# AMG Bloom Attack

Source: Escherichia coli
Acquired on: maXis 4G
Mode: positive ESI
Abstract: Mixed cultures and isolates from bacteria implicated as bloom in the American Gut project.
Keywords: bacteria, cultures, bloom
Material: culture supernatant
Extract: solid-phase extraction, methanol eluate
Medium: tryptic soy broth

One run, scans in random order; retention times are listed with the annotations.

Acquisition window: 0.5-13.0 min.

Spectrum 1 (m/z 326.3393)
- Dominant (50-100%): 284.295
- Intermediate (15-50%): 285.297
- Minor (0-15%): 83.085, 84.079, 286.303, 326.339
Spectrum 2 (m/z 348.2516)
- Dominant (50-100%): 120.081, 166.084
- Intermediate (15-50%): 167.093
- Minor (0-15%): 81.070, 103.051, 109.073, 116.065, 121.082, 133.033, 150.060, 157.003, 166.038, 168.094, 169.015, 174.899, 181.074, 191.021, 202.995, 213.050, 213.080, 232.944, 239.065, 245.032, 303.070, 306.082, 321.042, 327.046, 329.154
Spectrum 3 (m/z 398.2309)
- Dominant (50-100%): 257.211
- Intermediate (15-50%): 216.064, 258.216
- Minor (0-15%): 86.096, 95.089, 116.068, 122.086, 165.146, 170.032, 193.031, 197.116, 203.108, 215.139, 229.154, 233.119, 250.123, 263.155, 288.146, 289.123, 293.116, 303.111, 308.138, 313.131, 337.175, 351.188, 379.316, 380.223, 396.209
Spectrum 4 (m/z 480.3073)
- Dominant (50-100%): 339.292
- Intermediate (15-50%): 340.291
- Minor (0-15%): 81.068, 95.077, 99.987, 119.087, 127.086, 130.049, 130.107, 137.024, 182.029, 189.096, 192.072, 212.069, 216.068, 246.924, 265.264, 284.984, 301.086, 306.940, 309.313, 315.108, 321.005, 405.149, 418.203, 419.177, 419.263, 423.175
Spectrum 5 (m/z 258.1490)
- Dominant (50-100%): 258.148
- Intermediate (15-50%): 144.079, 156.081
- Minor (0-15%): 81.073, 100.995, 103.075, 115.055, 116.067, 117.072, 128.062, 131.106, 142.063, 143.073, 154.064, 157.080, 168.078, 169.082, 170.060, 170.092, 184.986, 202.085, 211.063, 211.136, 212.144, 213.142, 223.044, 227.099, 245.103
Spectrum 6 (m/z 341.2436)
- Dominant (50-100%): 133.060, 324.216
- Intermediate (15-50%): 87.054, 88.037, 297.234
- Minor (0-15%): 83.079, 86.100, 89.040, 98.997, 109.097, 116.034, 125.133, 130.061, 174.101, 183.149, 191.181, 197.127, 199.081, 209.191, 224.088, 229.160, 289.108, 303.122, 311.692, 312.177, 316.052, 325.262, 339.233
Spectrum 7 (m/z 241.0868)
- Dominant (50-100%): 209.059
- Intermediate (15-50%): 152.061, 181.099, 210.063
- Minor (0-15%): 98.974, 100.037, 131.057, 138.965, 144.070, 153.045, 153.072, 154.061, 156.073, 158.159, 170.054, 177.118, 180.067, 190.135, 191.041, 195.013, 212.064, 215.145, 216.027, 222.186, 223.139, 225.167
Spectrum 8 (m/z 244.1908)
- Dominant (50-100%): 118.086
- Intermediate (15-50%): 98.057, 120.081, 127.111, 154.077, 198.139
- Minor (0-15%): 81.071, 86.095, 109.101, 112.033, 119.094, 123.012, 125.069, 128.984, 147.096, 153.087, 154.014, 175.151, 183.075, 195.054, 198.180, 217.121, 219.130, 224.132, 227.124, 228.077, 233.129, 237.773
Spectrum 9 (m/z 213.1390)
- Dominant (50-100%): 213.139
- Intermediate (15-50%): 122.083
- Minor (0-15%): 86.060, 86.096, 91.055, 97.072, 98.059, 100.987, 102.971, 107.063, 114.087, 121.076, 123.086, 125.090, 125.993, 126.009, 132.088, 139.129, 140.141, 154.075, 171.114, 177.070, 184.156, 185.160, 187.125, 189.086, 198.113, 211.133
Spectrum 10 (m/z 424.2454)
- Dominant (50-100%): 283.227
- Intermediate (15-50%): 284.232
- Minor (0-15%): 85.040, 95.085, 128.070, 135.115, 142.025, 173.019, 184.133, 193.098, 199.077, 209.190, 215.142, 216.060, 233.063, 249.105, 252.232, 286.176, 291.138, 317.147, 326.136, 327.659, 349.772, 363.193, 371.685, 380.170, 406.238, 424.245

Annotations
1 (326.3393): Ion C21H44NO+, likely [M+H]+ of C21H43NO; structure open. Class: Fatty Acyls. Retention 7.8 min.
Chance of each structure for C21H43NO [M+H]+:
- N-propan-2-yloctadecanamide, CCCCCCCCCCCCCCCCCC(=O)NC(C)C (33%)
- 16-methyl-N-propan-2-ylheptadecanamide, CC(C)CCCCCCCCCCCCCCC(=O)NC(C)C (3%)
- something else (64%)
Fragment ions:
- 284.295 = C18H38NO+ (C3H6 lost)
- 326.339 = precursor
2 (348.2516): Ion formula C21H34NO3+; adduct and structure open. Class: Carboxylic acids and derivatives. Estimated probability 0.96. Retention 5.2 min.
Fragment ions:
- 81.070 = C6H9+
- 120.081 = C8H10N+
- 166.084 = C9H12NO2+
3 (398.2309): Level 3: LPE 12:0 | C17H36NO7P | [M+H]+. Retention 3.5 min.
Fragment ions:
- 197.116 = C11H17O3+
- 257.211 = C15H29O3+
- 337.175 = C15H30O6P+ (C2H7NO lost)
- 351.188 = C16H32O6P+ (CH5NO lost)
4 (480.3073): lysophosphatidylethanolamine; LPE 18:1; C23H46NO7P; [M+H]+. Retention 4.9 min.
Fragment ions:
- 130.049 = C5H8NO3+
- 137.024 = C7H5O3+
- 309.313 = C21H41O+
5 (258.1490): Ion formula C16H20NO2+; adduct and structure open. Estimated probability 0.97. Retention 4.2 min.
Fragment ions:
- 103.075 = C5H11O2+
- 115.055 = C9H7+
- 131.106 = C7H15O2+
- 142.063 = C10H8N+
- 144.079 = C10H10N+
- 154.064 = C11H8N+
- 156.081 = C11H10N+
- 168.078 = C12H10N+ (C4H10O2 lost)
- 170.060 = C11H8NO+ (C5H12O lost)
- 202.085 = C12H12NO2+ (C4H8 lost)
- 212.144 = C15H18N+ (CH2O2 lost)
- 258.148 = precursor
6 (341.2436): Ion C18H33N2O4+, likely [M+H]+ of C18H32N2O4; structure open. Class: Carboxylic acids and derivatives. Estimated probability 0.97. Retention 4.0 min.
Fragment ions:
- 87.054 = C3H7N2O+
- 88.037 = C3H6NO2+
- 116.034 = C4H6NO3+
- 125.133 = C9H17+
- 133.060 = C4H9N2O3+
- 183.149 = C10H19N2O+
- 197.127 = C10H17N2O2+
- 209.191 = C14H25O+
- 229.160 = C16H21O+
- 324.216 = C18H30NO4+ (NH3 lost)
7 (241.0868): Ion C15H13O3+, likely [M+H]+ of C15H12O3; structure open. Estimated probability 0.91. Retention 3.6 min.
Chance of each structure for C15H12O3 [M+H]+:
- Methyl 2-benzoylbenzoate, COC(=O)c1ccccc1C(=O)c1ccccc1 (21%)
- methyl 2H-benzo[f]isochromene-7-carboxylate, COC(=O)c1cccc2c3c(ccc12)=COCC=3 (6%)
- something else (73%)
Fragment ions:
- 209.059 = C14H9O2+ (CH4O lost)
8 (244.1908): Ion C13H26NO3+, likely [M+H]+ of C13H25NO3; structure open. Estimated probability 0.92. Retention 3.5 min.
Chance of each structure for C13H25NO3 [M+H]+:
- Val-C8:0, CCCCCCCC(=O)NC(C(=O)O)C(C)C (30%)
- 2-(octanoylamino)pentanoic acid, CCCCCCCC(=O)NC(CCC)C(=O)O (23%)
- something else (47%)
Fragment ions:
- 86.095 = C5H12N+
- 109.101 = C8H13+
- 118.086 = C5H12NO2+
- 120.081 = C8H10N+
- 127.111 = C8H15O+
9 (213.1390): Ion C14H17N2+, likely [M+H]+ of C14H16N2; structure open. Estimated probability 0.96. Retention 3.6 min.
Fragment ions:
- 86.096 = C5H12N+
- 91.055 = C7H7+
- 121.076 = C7H9N2+ (C7H8 lost)
10 (424.2454): [M+H]+ of LPE 14:1, C19H38NO7P (rule-based lipid annotation). Double-bond position and branching are not determined. Retention 3.7 min.
Fragment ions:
- 95.085 = C7H11+
- 135.115 = C10H15+
- 173.019 = C3H10O6P+
- 193.098 = C8H18O3P+
- 209.190 = C14H25O+
- 215.142 = C15H19O+
- 252.232 = C16H30NO+
- 283.227 = C17H31O3+
- 326.136 = C12H25NO7P+ (C7H14 lost)
- 363.193 = C17H32O6P+ (C2H7NO lost)
- 424.245 = precursor
